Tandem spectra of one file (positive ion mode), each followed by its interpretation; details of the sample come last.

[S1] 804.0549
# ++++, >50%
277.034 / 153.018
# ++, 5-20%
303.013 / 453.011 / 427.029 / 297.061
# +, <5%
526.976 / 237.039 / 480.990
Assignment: Unknown. It comes off at 3.5 min.

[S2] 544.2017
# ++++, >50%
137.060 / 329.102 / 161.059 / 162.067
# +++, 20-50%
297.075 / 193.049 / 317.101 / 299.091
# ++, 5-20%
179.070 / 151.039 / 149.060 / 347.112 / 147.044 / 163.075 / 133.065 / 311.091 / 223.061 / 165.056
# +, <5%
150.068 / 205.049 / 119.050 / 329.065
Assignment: Peaks explained: 297.075 C17H13O5+, 193.049 C10H9O4+, 161.059 C10H9O2+, 137.060 C8H9O2+. C24H34NO13+; most likely C24H30O13 as [M+NH4]+. No structure assigned. Likely class: Lignan glycosides. It comes off at 3.6 min.

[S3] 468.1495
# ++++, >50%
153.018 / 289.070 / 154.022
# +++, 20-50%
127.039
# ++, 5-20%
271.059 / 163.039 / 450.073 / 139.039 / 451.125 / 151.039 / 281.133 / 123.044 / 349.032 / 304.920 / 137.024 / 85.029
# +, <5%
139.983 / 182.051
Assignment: Main product ions: 289.070 C15H13O6+, 153.018 C7H5O4+, 127.039 C6H7O3+. Ion formula C21H26NO11+; adduct and structure open. Likely class: Flavonoids. It comes off at 3.7 min.

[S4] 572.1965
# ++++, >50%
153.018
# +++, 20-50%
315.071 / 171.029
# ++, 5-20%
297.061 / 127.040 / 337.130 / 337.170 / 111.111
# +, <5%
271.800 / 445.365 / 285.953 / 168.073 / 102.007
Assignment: Fragment formulas: 315.071 C13H15O9+, 153.018 C7H5O4+. C25H34NO14+; most likely C25H30O14 as [M+NH4]+. No structure assigned. It comes off at 4.0 min.

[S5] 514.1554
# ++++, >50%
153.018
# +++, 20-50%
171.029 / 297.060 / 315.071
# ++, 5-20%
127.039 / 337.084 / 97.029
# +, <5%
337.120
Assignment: Assigned ions: 171.029 C7H7O5+, 153.018 C7H5O4+. C22H28NO13+; most likely C22H24O13 as [M+NH4]+. No structure assigned. It comes off at 4.0 min.

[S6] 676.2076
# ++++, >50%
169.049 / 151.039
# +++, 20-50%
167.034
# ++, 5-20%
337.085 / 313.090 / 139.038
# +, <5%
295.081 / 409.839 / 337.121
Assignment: Fragments: 169.049 C8H9O4+, 167.034 C8H7O4+, 151.039 C8H7O3+. C28H38NO18+; most likely C28H34O18 as [M+NH4]+. No structure assigned. It comes off at 4.0 min.

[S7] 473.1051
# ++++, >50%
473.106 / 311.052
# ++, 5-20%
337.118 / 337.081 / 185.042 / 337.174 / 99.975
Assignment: Peaks explained: 311.052 C15H12NaO6+, 185.042 C6H10NaO5+. Ion formula C21H22NaO11+; adduct and structure open. It comes off at 4.1 min.

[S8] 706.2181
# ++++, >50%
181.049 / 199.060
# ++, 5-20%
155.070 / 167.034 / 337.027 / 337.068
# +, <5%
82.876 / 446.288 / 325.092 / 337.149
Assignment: C29H40NO19+; most likely C29H36O19 as [M+NH4]+. No structure assigned. Likely class: Tannins. It comes off at 4.1 min.

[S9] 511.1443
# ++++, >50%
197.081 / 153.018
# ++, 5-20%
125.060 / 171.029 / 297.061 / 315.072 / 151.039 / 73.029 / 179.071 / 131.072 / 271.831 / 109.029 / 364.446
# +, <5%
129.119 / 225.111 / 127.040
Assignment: Fragment formulas: 197.081 C10H13O4+, 153.018 C7H5O4+, 125.060 C7H9O2+. Ion formula C23H27O13+; adduct and structure open. It comes off at 4.1 min.

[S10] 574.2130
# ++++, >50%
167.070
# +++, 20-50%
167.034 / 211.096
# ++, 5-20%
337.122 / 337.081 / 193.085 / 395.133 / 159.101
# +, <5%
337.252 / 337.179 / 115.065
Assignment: Assigned ions: 211.096 C11H15O4+, 167.070 C9H11O3+, 167.034 C8H7O4+. C25H36NO14+; most likely C25H32O14 as [M+NH4]+. No structure assigned. It comes off at 4.3 min.

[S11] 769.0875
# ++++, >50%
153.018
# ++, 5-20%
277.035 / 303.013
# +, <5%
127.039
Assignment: Fragment formulas: 277.035 C13H9O7+, 153.018 C7H5O4+, 127.039 C6H7O3+. Ion formula C34H25O21+; adduct and structure open. It comes off at 4.3 min.

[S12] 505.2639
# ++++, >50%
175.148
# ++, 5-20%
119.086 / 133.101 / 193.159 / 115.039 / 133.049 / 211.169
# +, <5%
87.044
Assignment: Peaks explained: 175.148 C13H19+, 133.101 C10H13+, 119.086 C9H11+. Ion formula C24H41O11+; adduct and structure open. It comes off at 4.3 min.

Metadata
Species: Fuchsia procumbens
MS platform: Orbitrap Fusion
Study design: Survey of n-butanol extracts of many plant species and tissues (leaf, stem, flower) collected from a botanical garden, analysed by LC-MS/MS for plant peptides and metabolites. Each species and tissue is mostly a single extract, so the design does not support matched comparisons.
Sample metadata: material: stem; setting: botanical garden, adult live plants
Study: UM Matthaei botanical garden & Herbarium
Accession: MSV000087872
